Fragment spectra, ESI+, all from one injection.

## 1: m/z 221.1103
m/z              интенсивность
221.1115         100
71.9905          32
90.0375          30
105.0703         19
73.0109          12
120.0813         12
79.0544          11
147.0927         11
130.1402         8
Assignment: Peaks explained: 105.0703 C8H9+, 90.0375 C3H8NS+, 73.0109 C3H5S+, 71.9905 C2H2NS+. C12H16N2S, [M+H]+: Xylazine or an isomer (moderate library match). Cc1cccc(C)c1NC1=NCCCS1. Belongs to Benzene and substituted derivatives. Eluted at 18.1 min. Energy setting: 53.

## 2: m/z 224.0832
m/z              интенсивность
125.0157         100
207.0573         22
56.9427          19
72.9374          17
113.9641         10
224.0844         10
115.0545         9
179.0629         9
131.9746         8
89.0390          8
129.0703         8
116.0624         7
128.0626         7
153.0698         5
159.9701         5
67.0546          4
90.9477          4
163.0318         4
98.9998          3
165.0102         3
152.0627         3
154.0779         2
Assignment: Assigned ions: 207.0573 C12H12ClO+, 179.0629 C11H12Cl+, 125.0157 C7H6Cl+, 115.0545 C9H7+. The ion is C12H15ClNO+. Likely class: Benzene and substituted derivatives. Eluted at 18.3 min. Energy setting: 53.

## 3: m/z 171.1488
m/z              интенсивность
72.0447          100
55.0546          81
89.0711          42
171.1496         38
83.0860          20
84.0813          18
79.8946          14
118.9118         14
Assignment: Assigned ions: 89.0711 C3H9N2O+, 72.0447 C3H6NO+, 55.0546 C4H7+. C9H19N2O+; most likely C9H18N2O as [M+H]+. No structure assigned. Eluted at 18.2 min. Energy setting: 53.

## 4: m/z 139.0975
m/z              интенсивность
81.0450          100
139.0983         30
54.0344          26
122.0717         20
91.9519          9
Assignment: Assigned ions: 81.0450 C4H5N2+, 54.0344 C3H4N+. The ion is C6H11N4+. Likely class: Diazines. Eluted at 18.2 min. Energy setting: 53.

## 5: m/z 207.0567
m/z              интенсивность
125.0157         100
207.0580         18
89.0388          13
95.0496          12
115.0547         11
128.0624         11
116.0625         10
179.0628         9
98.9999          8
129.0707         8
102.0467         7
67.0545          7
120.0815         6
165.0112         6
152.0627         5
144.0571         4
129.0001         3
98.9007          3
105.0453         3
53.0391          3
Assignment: Peaks explained: 125.0157 C7H6Cl+, 95.0496 C6H7O+, 89.0388 C7H5+. The ion is C12H12ClO+. Eluted at 18.1 min. Energy setting: 53.

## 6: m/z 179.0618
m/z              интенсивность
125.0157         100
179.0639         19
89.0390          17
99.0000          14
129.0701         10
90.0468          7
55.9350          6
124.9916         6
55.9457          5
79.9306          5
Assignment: Assigned ions: 125.0157 C7H6Cl+, 99.0000 C5H4Cl+, 89.0390 C7H5+. The ion is C11H12Cl+. Likely class: Benzene and substituted derivatives. Eluted at 18.0 min. Energy setting: 53.

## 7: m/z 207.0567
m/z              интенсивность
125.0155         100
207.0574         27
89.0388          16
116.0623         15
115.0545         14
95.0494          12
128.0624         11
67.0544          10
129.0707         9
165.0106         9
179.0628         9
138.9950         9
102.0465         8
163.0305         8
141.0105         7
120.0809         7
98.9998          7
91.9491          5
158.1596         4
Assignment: Assigned ions: 125.0155 C7H6Cl+, 115.0545 C9H7+, 89.0388 C7H5+. The ion is C12H12ClO+. Eluted at 18.4 min. Energy setting: 53.

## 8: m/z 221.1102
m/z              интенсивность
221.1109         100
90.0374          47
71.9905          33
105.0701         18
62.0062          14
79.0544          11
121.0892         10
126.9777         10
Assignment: Assigned ions: 105.0701 C8H9+, 90.0374 C3H8NS+, 71.9905 C2H2NS+, 62.0062 CH4NS+. Xylazine, Cc1cccc(C)c1NC1=NCCCS1 or a close isomer (C12H16N2S, [M+H]+). Likely class: Benzene and substituted derivatives. Eluted at 18.4 min. Energy setting: 53.
Chance of each structure for C12H16N2S [M+H]+: Xylazine, Cc1cccc(C)c1NC1=NCCCS1 46%; something else 54%

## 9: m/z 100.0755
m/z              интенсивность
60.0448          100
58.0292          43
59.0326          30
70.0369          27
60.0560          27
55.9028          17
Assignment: Fragments: 60.0448 C2H6NO+, 58.0292 C2H4NO+. The ion is C5H10NO+. Eluted at 18.1 min. Energy setting: 53.

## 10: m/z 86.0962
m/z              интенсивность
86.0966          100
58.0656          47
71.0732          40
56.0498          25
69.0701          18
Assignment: The ion is C5H12N+. Eluted at 18.2 min. Energy setting: 53.

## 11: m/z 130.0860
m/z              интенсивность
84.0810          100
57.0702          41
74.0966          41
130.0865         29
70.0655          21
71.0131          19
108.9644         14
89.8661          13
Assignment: C6H12NO2+; most likely C6H11NO2 as [M+H]+. No structure assigned. Likely class: Carboxylic acids and derivatives. Eluted at 18.4 min. Energy setting: 53.
Chance of each structure for C6H11NO2 [M+H]+: Pipecolic acid, O=C(O)C1CCCCN1 16%; 2-iminohexanoic acid, CCCCC(=N)C(=O)O 4%; something else 80%

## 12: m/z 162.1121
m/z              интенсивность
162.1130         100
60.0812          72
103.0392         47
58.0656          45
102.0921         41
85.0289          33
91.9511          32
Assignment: Main product ions: 103.0392 C4H7O3+, 60.0812 C3H10N+, 58.0656 C3H8N+. The ion is C7H16NO3+. Likely class: Organonitrogen compounds. Eluted at 17.8 min. Energy setting: 53.

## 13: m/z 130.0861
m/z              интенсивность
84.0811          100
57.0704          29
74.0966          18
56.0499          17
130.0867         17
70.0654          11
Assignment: Main product ions: 84.0811 C5H10N+, 74.0966 C4H12N+, 57.0704 C4H9+. C6H12NO2+; most likely C6H11NO2 as [M+H]+. No structure assigned. Likely class: Carboxylic acids and derivatives. Eluted at 18.0 min. Energy setting: 53.

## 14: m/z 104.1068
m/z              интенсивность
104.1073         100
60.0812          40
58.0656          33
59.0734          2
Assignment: Fragments: 60.0812 C3H10N+, 58.0656 C3H8N+. Choline, C[N+](C)(C)CCO; C5H14NO, [M]+. No standard was run. Likely class: Organonitrogen compounds. Eluted at 18.3 min. Energy setting: 53.
Chance of each structure for C5H14NO [M]+: Choline, C[N+](C)(C)CCO 92%; something else 8%

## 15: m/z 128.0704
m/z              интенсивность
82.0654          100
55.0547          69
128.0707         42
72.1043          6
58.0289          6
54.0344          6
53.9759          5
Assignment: Main product ions: 82.0654 C5H8N+, 55.0547 C4H7+. The ion is C6H10NO2+. Eluted at 18.1 min. Energy setting: 53.

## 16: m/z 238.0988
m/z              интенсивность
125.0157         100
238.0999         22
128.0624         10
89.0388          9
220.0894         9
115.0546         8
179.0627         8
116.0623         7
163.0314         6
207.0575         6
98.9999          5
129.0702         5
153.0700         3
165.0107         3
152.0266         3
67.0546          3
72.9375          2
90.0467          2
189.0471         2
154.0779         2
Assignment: Diagnostic: 125.0157 chlorobenzyl. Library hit: Ketamine; C13H16ClNO; [M+H]+; CNC1(c2ccccc2Cl)CCCCC1=O. Class: Benzenoids > Benzene and substituted derivatives. Eluted at 18.2 min. Energy setting: 53.

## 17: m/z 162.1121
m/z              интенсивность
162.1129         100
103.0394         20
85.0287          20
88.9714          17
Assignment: Assigned ions: 103.0394 C4H7O3+, 85.0287 C4H5O2+. The ion is C7H16NO3+. Eluted at 18.2 min. Energy setting: 53.

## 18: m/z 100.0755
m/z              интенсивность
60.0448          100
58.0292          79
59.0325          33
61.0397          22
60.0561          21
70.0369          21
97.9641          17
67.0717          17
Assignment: Fragments: 60.0448 C2H6NO+, 58.0292 C2H4NO+. The ion is C5H10NO+. Eluted at 18.4 min. Energy setting: 53.

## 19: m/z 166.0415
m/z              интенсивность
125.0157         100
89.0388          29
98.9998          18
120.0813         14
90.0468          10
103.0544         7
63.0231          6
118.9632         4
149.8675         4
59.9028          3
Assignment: Peaks explained: 125.0157 C7H6Cl+, 89.0388 C7H5+. The ion is C9H9ClN+. Likely class: Benzene and substituted derivatives. Eluted at 18.5 min. Energy setting: 53.

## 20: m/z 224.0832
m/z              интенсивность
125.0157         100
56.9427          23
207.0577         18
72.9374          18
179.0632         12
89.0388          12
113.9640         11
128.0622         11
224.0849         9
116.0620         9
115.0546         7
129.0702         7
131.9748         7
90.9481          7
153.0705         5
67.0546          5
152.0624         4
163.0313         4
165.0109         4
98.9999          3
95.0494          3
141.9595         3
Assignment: Fragments: 207.0577 C12H12ClO+, 179.0632 C11H12Cl+, 125.0157 C7H6Cl+. The ion is C12H15ClNO+. Likely class: Benzene and substituted derivatives. Eluted at 17.9 min. Energy setting: 53.

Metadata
Species: Rattus norvegicus
Mass spectrometer: Thermo Q Exactive Orbitrap
Preparation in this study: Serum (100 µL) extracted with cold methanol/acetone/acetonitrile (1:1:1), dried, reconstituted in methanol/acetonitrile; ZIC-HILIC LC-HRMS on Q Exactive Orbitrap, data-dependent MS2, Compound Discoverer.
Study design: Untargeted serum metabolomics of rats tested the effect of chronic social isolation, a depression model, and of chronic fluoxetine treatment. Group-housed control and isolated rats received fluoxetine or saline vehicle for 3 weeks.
Material: serum
Health: control (group housed)
Time: 3 weeks treatment
Treatment: vehicle (saline)
Study: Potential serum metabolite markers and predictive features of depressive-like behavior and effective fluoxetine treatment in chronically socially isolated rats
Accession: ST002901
